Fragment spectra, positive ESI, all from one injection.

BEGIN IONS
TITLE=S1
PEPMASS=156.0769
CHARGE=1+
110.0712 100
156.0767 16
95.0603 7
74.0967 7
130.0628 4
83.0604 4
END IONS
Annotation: histidine, C6H9N3O2, [M+H]+, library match (level 2). SMILES NC(Cc1cnc[nH]1)C(=O)O. Class: Organic acids and derivatives / Carboxylic acids and derivatives. It comes off at 14 s.
Peak formulas, by exact mass: m/z 156.0767 C6H10N3O2+ precursor | m/z 110.0712 C5H8N3+ histidine immonium | m/z 95.0603 C5H7N2+ loss of CH3NO2 | m/z 83.0604 C4H7N2+ loss of C2H3NO2

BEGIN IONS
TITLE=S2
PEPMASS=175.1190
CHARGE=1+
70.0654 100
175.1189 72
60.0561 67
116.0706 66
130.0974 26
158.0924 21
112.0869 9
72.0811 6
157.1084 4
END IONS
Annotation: Arginine, C6H14N4O2, [M+H]+, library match (level 2). SMILES N=C(N)NCCCC(N)C(=O)O. (Organic acids and derivatives > Carboxylic acids and derivatives). It comes off at 15 s.
Peak formulas, by exact mass: m/z 175.1189 C6H15N4O2+ precursor | m/z 158.0924 C6H12N3O2+ loss of NH3 | m/z 157.1084 C6H13N4O+ loss of H2O | m/z 130.0974 C5H12N3O+ loss of CH3NO | m/z 116.0706 C5H10NO2+ loss of CH5N3 | m/z 112.0869 C5H10N3+ loss of CH5NO2 | m/z 72.0811 C4H10N+ loss of C2H5N3O2 | m/z 70.0654 C4H8N+ loss of C2H7N3O2

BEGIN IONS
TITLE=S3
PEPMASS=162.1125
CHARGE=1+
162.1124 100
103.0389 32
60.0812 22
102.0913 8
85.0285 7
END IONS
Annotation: Ion formula C7H16NO3+; adduct and structure open. It comes off at 15 s.
Peak formulas, by exact mass: m/z 162.1124 C7H16NO3+ precursor | m/z 103.0389 C4H7O3+ loss of C3H9N | m/z 102.0913 C5H12NO+ loss of C2H4O2 | m/z 85.0285 C4H5O2+ loss of C3H11NO | m/z 60.0812 C3H10N+ loss of C4H6O3

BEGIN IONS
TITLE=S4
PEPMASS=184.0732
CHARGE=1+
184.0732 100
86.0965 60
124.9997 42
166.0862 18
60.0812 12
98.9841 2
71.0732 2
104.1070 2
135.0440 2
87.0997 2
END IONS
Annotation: [M]+, C5H15NO4P, C[N+](C)(C)CCOP(=O)(O)O, Phosphocholine [level 2]. (Organonitrogen compounds). It comes off at 16 s.
Peak formulas, by exact mass: m/z 184.0732 C5H15NO4P+ precursor | m/z 124.9997 C2H6O4P+ loss of C3H9N | m/z 104.1070 C5H14NO+ choline | m/z 98.9841 H4O4P+ loss of C5H11N | m/z 86.0965 C5H12N+ loss of H3PO4 | m/z 60.0812 C3H10N+ protonated trimethylamine

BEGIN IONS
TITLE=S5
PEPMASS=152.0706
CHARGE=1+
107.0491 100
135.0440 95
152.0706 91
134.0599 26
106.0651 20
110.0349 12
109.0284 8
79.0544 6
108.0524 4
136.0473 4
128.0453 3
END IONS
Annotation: Norepinephrine, C8H11NO3, [M+H-H2O]+, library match (level 2). SMILES c1(C(O)CN)ccc(O)c(O)c1. Class: Phenols. It comes off at 17 s.
Peak formulas, by exact mass: m/z 152.0706 C8H10NO2+ precursor | m/z 135.0440 C8H7O2+ loss of NH3 | m/z 134.0599 C8H8NO+ loss of H2O | m/z 109.0284 C6H5O2+ loss of C2H5N | m/z 107.0491 C7H7O+ loss of CH3NO | m/z 106.0651 C7H8N+ loss of CH2O2 | m/z 79.0544 C6H7+ loss of C2H3NO2

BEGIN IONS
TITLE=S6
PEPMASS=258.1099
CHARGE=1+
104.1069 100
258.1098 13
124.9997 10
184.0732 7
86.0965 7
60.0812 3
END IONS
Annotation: [M]+ of Glycero-3-phosphocholine (C8H21NO6P); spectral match. C[N+](C)(C)CCOP(=O)(O)OCC(O)CO. Belongs to Glycerophospholipids. It comes off at 17 s.
Peak formulas, by exact mass: m/z 258.1098 C8H21NO6P+ precursor | m/z 184.0732 C5H15NO4P+ loss of C3H6O2 | m/z 124.9997 C2H6O4P+ loss of C6H15NO2 | m/z 104.1069 C5H14NO+ loss of C3H7O5P | m/z 86.0965 C5H12N+ loss of C3H9O6P | m/z 60.0812 C3H10N+ loss of C5H11O6P

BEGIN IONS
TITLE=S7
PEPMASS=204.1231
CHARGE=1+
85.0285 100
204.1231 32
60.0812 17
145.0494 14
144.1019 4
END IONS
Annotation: Acetylcarnitine, C9H18NO4, [M]+, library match (level 2). SMILES CC(=O)OC(CC(=O)O)C[N+](C)(C)C. Class: Lipids and lipid-like molecules > Fatty Acyls. It comes off at 17 s.
Peak formulas, by exact mass: m/z 204.1231 C9H18NO4+ precursor | m/z 145.0494 C6H9O4+ loss of C3H9N | m/z 144.1019 C7H14NO2+ loss of C2H4O2 | m/z 85.0285 C4H5O2+ acylcarnitine marker | m/z 60.0812 C3H10N+ protonated trimethylamine

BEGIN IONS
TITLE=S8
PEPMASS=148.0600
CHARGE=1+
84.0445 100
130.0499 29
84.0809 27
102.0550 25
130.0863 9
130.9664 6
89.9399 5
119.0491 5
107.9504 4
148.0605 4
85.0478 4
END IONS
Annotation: [M+H]+ of C5H9NO4: glutamic acid, NC(CCC(=O)O)C(=O)O. Likely class: Carboxylic acids and derivatives. It comes off at 19 s.
Peak formulas, by exact mass: m/z 148.0605 C5H10NO4+ precursor | m/z 130.0499 C5H8NO3+ loss of H2O | m/z 102.0550 C4H8NO2+ loss of CH2O2 | m/z 84.0445 C4H6NO+ loss of CH2O2 + H2O
Ranked candidates for C5H9NO4 [M+H]+: glutamic acid, NC(CCC(=O)O)C(=O)O (0.91) | none of these (0.09)

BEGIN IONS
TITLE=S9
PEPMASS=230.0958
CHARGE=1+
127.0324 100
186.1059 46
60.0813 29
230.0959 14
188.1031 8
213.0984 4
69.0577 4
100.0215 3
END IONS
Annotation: [M+H]+ of Ergothioneine (C9H15N3O2S); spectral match. C[N+](C)(C)C(Cc1c[nH]c(=S)[nH]1)C(=O)[O-]. Compound class: Carboxylic acids and derivatives. It comes off at 19 s.
Peak formulas, by exact mass: m/z 230.0959 C9H16N3O2S+ precursor | m/z 186.1059 C8H16N3S+ loss of CO2 | m/z 127.0324 C5H7N2S+ loss of C4H9NO2 | m/z 100.0215 C4H6NS+ loss of C5H10N2O2 | m/z 60.0813 C3H10N+ protonated trimethylamine

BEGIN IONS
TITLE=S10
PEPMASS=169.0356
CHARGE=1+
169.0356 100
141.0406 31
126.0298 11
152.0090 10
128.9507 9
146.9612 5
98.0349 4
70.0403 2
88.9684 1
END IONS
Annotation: Neutral formula C5H4N4O3 ([M+H]+); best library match Uric acid, SMILES O=c1[nH]c(=O)[nH]c2[nH]c(=O)[nH]c12. Compound class: Organoheterocyclic compounds / Imidazopyrimidines. It comes off at 20 s.
Peak formulas, by exact mass: m/z 169.0356 C5H5N4O3+ precursor | m/z 141.0406 C4H5N4O2+ loss of CO | m/z 126.0298 C4H4N3O2+ loss of HNCO | m/z 98.0349 C3H4N3O+ loss of C2HNO2

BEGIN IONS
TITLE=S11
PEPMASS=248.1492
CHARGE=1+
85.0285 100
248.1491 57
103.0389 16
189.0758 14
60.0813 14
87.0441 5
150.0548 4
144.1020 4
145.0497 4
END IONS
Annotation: C11H21NO5, seen as [M+H]+: CAR 4:0;O. Belongs to acylcarnitine. It comes off at 20 s.
Peak formulas, by exact mass: m/z 248.1491 C11H22NO5+ precursor | m/z 189.0758 C8H13O5+ loss of C3H9N | m/z 144.1020 C7H14NO2+ loss of C4H8O3 | m/z 103.0389 C4H7O3+ loss of C7H15NO2 | m/z 85.0285 C4H5O2+ loss of C7H17NO3 | m/z 60.0813 C3H10N+ loss of C8H12O5

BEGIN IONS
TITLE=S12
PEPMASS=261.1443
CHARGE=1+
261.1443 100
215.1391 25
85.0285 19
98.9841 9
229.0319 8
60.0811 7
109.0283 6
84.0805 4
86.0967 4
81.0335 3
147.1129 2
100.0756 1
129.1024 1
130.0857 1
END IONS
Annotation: Ion formula C11H21N2O5+; adduct and structure open. It comes off at 21 s.
Peak formulas, by exact mass: m/z 261.1443 C11H21N2O5+ precursor | m/z 215.1391 C10H19N2O3+ loss of CH2O2 | m/z 147.1129 C6H15N2O2+ loss of C5H6O3 | m/z 130.0857 C6H12NO2+ loss of C5H9NO3 | m/z 129.1024 C6H13N2O+ loss of C5H8O4 | m/z 109.0283 C6H5O2+ loss of C5H16N2O3 | m/z 100.0756 C5H10NO+ loss of C6H11NO4 | m/z 86.0967 C5H12N+ loss of C6H9NO5 | m/z 85.0285 C4H5O2+ loss of C7H16N2O3 | m/z 84.0805 C5H10N+ loss of C6H11NO5 | m/z 81.0335 C5H5O+ loss of C6H16N2O4 | m/z 60.0811 C3H10N+

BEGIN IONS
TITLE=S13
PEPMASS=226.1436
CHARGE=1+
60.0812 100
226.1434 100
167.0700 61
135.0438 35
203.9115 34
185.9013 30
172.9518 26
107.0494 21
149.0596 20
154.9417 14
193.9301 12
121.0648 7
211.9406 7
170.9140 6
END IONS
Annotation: Ion C12H20NO3+, likely [M]+ of C12H20NO3; structure open. It comes off at 22 s.
Peak formulas, by exact mass: m/z 226.1434 C12H20NO3+ precursor | m/z 167.0700 C9H11O3+ loss of C3H9N | m/z 149.0596 C9H9O2+ loss of C3H11NO | m/z 121.0648 C8H9O+ loss of C4H11NO2 | m/z 107.0494 C7H7O+ loss of C5H13NO2 | m/z 60.0812 C3H10N+ loss of C9H10O3
Ranked candidates for C12H20NO3 [M]+: COc1cc(C(O)C[N+](C)(C)C)ccc1O (in silico) (0.17) | COc1ccc(C(O)C[N+](C)(C)C)cc1O (in silico) (0.05) | none of these (0.78)

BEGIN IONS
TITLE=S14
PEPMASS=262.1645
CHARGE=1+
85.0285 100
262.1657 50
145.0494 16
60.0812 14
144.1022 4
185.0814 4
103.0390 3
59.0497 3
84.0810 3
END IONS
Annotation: Fragments are those of a acylcarnitine. Mass fits CAR 5:0;O, C12H23NO5, as [M+H]+. It comes off at 23 s.
Peak formulas, by exact mass: m/z 262.1657 C12H24NO5+ precursor | m/z 145.0494 C6H9O4+ loss of C6H15NO | m/z 85.0285 C4H5O2+ loss of C8H19NO3 | m/z 60.0812 C3H10N+

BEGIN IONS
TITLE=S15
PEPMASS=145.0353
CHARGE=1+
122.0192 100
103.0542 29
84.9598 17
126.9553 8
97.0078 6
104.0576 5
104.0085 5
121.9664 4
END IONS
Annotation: Not annotated. It comes off at 29 s.

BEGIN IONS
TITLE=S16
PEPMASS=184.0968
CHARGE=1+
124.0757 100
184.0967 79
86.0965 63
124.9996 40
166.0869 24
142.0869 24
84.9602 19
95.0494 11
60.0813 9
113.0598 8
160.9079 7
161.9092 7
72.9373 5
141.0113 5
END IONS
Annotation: Ion formula C9H14NO3+; adduct and structure open. It comes off at 32 s.
Peak formulas, by exact mass: m/z 184.0967 C9H14NO3+ precursor | m/z 166.0869 C9H12NO2+ loss of H2O | m/z 142.0869 C7H12NO2+ loss of C2H2O | m/z 124.0757 C7H10NO+ loss of C2H4O2 | m/z 113.0598 C6H9O2+ loss of C3H5NO | m/z 95.0494 C6H7O+ loss of C3H7NO2 | m/z 86.0965 C5H12N+ loss of C4H2O3 | m/z 60.0813 C3H10N+ loss of C6H4O3

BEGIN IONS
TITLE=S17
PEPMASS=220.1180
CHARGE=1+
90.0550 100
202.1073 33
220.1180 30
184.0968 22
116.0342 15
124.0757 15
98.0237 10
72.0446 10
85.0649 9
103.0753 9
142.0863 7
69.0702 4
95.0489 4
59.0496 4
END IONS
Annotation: C9H17NO5, seen as [M+H]+. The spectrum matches pantothenic acid, O=C(NCCC(=O)O)C(O)C(C)(C)CO (MSI level 2). Class: Organic oxygen compounds / Organooxygen compounds. It comes off at 32 s.
Peak formulas, by exact mass: m/z 220.1180 C9H18NO5+ precursor | m/z 202.1073 C9H16NO4+ loss of H2O | m/z 184.0968 C9H14NO3+ loss of 2 H2O | m/z 142.0863 C7H12NO2+ loss of C2H6O3 | m/z 124.0757 C7H10NO+ loss of C2H8O4 | m/z 116.0342 C4H6NO3+ loss of C5H12O2 | m/z 103.0753 C5H11O2+ loss of C4H7NO3 | m/z 98.0237 C4H4NO2+ loss of C5H14O3 | m/z 95.0489 C6H7O+ loss of C3H11NO4 | m/z 90.0550 C3H8NO2+ loss of C6H10O3 | m/z 85.0649 C5H9O+ loss of C4H9NO4 | m/z 72.0446 C3H6NO+ loss of C6H12O4 | m/z 69.0702 C5H9+ loss of C4H9NO5 | m/z 59.0496 C3H7O+ loss of C6H11NO4

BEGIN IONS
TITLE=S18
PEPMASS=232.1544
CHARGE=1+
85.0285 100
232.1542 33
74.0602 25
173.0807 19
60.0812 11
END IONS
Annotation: Fragments are those of a acylcarnitine. Mass fits CAR 4:0, C11H21NO4, as [M+H]+. It comes off at 34 s.
Peak formulas, by exact mass: m/z 232.1542 C11H22NO4+ precursor | m/z 173.0807 C8H13O4+ loss of C3H9N | m/z 85.0285 C4H5O2+ loss of C7H17NO2 | m/z 74.0602 C3H8NO+ loss of C8H14O3 | m/z 60.0812 C3H10N+ loss of C8H12O4

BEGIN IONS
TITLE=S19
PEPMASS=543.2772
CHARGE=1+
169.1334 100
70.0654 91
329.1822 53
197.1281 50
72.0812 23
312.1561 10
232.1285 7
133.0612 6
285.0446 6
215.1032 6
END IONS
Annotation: Ion C23H39N6O9+, likely [M+H]+ of C23H38N6O9; structure open. Likely class: Polypeptides. It comes off at 36 s.
Peak formulas, by exact mass: m/z 329.1822 C14H25N4O5+ | m/z 312.1561 C14H22N3O5+ | m/z 232.1285 C9H18N3O4+ | m/z 197.1281 C10H17N2O2+ | m/z 169.1334 C9H17N2O+ | m/z 133.0612 C4H9N2O3+ | m/z 72.0812 C4H10N+ | m/z 70.0654 C4H8N+
Ranked candidates for C23H38N6O9 [M+H]+: CC(C)C(N)C(=O)NC(CC(=O)O)C(=O)N1CCCC1C(=O)NC(C(=O)NC(CC(N)=O)C(=O)O)C(C)C (in silico) (0.20) | none of these (0.80)

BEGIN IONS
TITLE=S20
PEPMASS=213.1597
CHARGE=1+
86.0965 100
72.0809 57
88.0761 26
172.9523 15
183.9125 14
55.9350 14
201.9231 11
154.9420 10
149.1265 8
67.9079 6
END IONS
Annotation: Ion formula C11H21N2O2+; adduct and structure open. It comes off at 46 s.
Peak formulas, by exact mass: m/z 88.0761 C4H10NO+ loss of C7H11NO | m/z 86.0965 C5H12N+ loss of C6H9NO2 | m/z 72.0809 C4H10N+ loss of C7H11NO2

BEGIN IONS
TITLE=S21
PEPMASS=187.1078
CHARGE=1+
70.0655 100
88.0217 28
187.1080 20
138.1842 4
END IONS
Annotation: Ion C8H15N2O3+, likely [M+H]+ of C8H14N2O3; structure open. Likely class: Carboxylic acids and derivatives. It comes off at 134 s.
Peak formulas, by exact mass: m/z 187.1080 C8H15N2O3+ precursor | m/z 70.0655 C4H8N+ loss of C4H7NO3
Ranked candidates for C8H14N2O3 [M+H]+: Alanyl-proline, CC(N)C(=O)N1CCCC1C(=O)O (0.31) | Methyl prolylglycinate, COC(=O)CNC(=O)C1CCCN1 (0.09) | none of these (0.60)

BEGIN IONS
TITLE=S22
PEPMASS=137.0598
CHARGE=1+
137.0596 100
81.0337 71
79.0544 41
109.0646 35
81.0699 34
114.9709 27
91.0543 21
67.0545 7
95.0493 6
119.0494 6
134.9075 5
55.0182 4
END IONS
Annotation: Ion formula C8H9O2+; adduct and structure open. It comes off at 153 s.
Peak formulas, by exact mass: m/z 137.0596 C8H9O2+ precursor | m/z 119.0494 C8H7O+ loss of H2O | m/z 109.0646 C7H9O+ loss of CO | m/z 95.0493 C6H7O+ loss of C2H2O | m/z 91.0543 C7H7+ loss of CH2O2 | m/z 81.0699 C6H9+ loss of C2O2 | m/z 81.0337 C5H5O+ loss of C3H4O | m/z 79.0544 C6H7+ loss of C2H2O2 | m/z 67.0545 C5H7+ loss of C3H2O2 | m/z 55.0182 C3H3O+ loss of C5H6O

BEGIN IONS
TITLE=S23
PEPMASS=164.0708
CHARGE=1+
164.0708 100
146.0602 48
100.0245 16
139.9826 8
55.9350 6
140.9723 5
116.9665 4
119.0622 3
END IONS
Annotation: Ion C9H10NO2+, likely [M+H]+ of C9H9NO2; structure open. It comes off at 154 s.
Peak formulas, by exact mass: m/z 164.0708 C9H10NO2+ precursor | m/z 146.0602 C9H8NO+ loss of H2O
Ranked candidates for C9H9NO2 [M+H]+: 5H-quinoline-6,6-diol, OC1(O)C=Cc2ncccc2C1 (0.11) | 3-hydroxy-3-methyloxindole, CC1(O)C(=O)Nc2ccccc21 (0.04) | 3-amino-2H-chromen-2-ol, NC1=Cc2ccccc2OC1O (0.04) | none of these (0.81)

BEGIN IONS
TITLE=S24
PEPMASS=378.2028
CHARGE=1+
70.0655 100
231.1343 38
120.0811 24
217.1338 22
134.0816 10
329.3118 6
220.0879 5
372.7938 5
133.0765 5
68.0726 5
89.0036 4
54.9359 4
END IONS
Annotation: Ion C19H28N3O5+, likely [M+H]+ of C19H27N3O5; structure open. It comes off at 159 s.
Peak formulas, by exact mass: m/z 231.1343 C10H19N2O4+ loss of C9H9NO | m/z 217.1338 C13H17N2O+ loss of C6H11NO4 | m/z 134.0816 C5H12NO3+ | m/z 133.0765 C8H9N2+ | m/z 120.0811 C8H10N+ | m/z 70.0655 C4H8N+

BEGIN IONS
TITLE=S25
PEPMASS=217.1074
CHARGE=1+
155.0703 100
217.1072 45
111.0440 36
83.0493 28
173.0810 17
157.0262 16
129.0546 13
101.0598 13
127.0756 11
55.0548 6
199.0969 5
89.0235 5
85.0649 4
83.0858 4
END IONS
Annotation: Ion C10H17O5+, likely [M+H]+ of C10H16O5; structure open. It comes off at 164 s.
Peak formulas, by exact mass: m/z 217.1072 C10H17O5+ precursor | m/z 199.0969 C10H15O4+ loss of H2O | m/z 173.0810 C8H13O4+ loss of C2H4O | m/z 155.0703 C8H11O3+ loss of C2H6O2 | m/z 129.0546 C6H9O3+ loss of C4H8O2 | m/z 127.0756 C7H11O2+ loss of C3H6O3 | m/z 111.0440 C6H7O2+ loss of C4H10O3 | m/z 101.0598 C5H9O2+ loss of C5H8O3 | m/z 89.0235 C3H5O3+ loss of C7H12O2 | m/z 85.0649 C5H9O+ loss of C5H8O4 | m/z 83.0858 C6H11+ loss of C4H6O5 | m/z 83.0493 C5H7O+ loss of C5H10O4 | m/z 55.0548 C4H7+ loss of C6H10O5
Ranked candidates: Lactone G (AA-DEG), O=C1CCCCC(=O)OCCOCCO1 as [M+H]+ (0.30) | bis(2-hydroxyethyl) hexanedioate, O=C(CCCCC(=O)OCCO)OCCO as [M+H-H2O]+ (0.14) | none of these (0.56)

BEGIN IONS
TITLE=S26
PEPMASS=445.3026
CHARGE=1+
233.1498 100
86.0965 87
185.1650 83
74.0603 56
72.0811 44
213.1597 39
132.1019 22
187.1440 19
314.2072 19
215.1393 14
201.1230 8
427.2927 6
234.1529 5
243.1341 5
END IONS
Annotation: Ion C21H41N4O6+, likely [M+H]+ of C21H40N4O6; structure open. It comes off at 179 s.
Peak formulas, by exact mass: m/z 427.2927 C21H39N4O5+ loss of H2O | m/z 314.2072 C15H28N3O4+ loss of C6H13NO2 | m/z 243.1341 C11H19N2O4+ | m/z 233.1498 C10H21N2O4+ | m/z 215.1393 C10H19N2O3+ | m/z 213.1597 C11H21N2O2+ | m/z 201.1230 C9H17N2O3+ | m/z 187.1440 C9H19N2O2+ | m/z 185.1650 C10H21N2O+ | m/z 132.1019 C6H14NO2+ | m/z 86.0965 C5H12N+ | m/z 74.0603 C3H8NO+ | m/z 72.0811 C4H10N+

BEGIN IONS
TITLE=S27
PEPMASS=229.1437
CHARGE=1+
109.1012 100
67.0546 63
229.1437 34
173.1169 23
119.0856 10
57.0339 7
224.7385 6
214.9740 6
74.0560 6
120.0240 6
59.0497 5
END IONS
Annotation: Ion C12H21O4+, likely [M+H]+ of C12H20O4; structure open. It comes off at 185 s.
Peak formulas, by exact mass: m/z 229.1437 C12H21O4+ precursor | m/z 173.1169 C9H17O3+ loss of C3H4O | m/z 119.0856 C9H11+ loss of C3H10O4 | m/z 109.1012 C8H13+ loss of C4H8O4 | m/z 67.0546 C5H7+ loss of C7H14O4 | m/z 59.0497 C3H7O+ loss of C9H14O3 | m/z 57.0339 C3H5O+ loss of C9H16O3

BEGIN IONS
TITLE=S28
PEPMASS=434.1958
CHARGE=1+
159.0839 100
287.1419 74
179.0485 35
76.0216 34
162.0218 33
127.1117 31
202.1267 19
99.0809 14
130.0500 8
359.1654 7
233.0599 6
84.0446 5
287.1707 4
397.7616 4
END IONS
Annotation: Ion C18H32N3O7S+, likely [M+H]+ of C18H31N3O7S; structure open. Likely class: Carboxylic acids and derivatives. It comes off at 195 s.
Peak formulas, by exact mass: m/z 287.1419 C13H23N2O3S+ loss of C5H9NO4 | m/z 202.1267 C10H20NOS+ | m/z 162.0218 C5H8NO3S+ | m/z 159.0839 C8H15OS+ | m/z 130.0500 C5H8NO3+ | m/z 127.1117 C8H15O+ | m/z 99.0809 C6H11O+ | m/z 84.0446 C4H6NO+ | m/z 76.0216 C2H6NS+
Ranked candidates for C18H31N3O7S [M+H]+: CCCCCC(=O)CCSCC(NC(=O)CCC(N)C(=O)O)C(=O)NCC(=O)O (in silico) (0.21) | none of these (0.79)

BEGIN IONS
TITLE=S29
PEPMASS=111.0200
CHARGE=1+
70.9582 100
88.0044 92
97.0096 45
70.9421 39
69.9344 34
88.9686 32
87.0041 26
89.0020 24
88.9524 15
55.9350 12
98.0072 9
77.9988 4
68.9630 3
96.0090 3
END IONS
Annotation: Unassigned. It comes off at 202 s.

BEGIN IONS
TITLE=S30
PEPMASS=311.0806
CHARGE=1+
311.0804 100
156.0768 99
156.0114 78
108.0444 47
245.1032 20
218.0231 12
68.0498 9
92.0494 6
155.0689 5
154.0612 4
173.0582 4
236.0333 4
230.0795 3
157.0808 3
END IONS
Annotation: Putatively Sulfadimethoxine (C12H14N4O4S, [M+H]+): COc1cc(NS(=O)(=O)c2ccc(N)cc2)nc(OC)n1 The isomer Sulfadoxine (COc1ncnc(NS(=O)(=O)c2ccc(N)cc2)c1OC) fits about as well. (Benzene and substituted derivatives). It comes off at 216 s.
Peak formulas, by exact mass: m/z 311.0804 C12H15N4O4S+ precursor | m/z 245.1032 C12H13N4O2+ loss of H2O2S | m/z 218.0231 C6H8N3O4S+ loss of C6H7N | m/z 156.0768 C6H10N3O2+ loss of C6H5NO2S | m/z 156.0114 C6H6NO2S+ loss of C6H9N3O2 | m/z 154.0612 C6H8N3O2+ loss of C6H7NO2S | m/z 108.0444 C6H6NO+ | m/z 92.0494 C6H6N+

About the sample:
Organism or sample type: Mus musculus
MS platform: Q Exactive
Study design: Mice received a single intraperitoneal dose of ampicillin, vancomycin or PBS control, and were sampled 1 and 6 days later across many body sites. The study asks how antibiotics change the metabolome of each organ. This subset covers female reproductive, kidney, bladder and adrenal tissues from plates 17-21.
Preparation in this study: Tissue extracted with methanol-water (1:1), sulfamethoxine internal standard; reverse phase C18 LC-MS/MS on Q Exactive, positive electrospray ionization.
Sex: female
Extract: methanol-water (1:1)
Method: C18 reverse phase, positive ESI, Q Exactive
Material: adrenal gland
Study: ABX 3D Mouse Plates 17-21
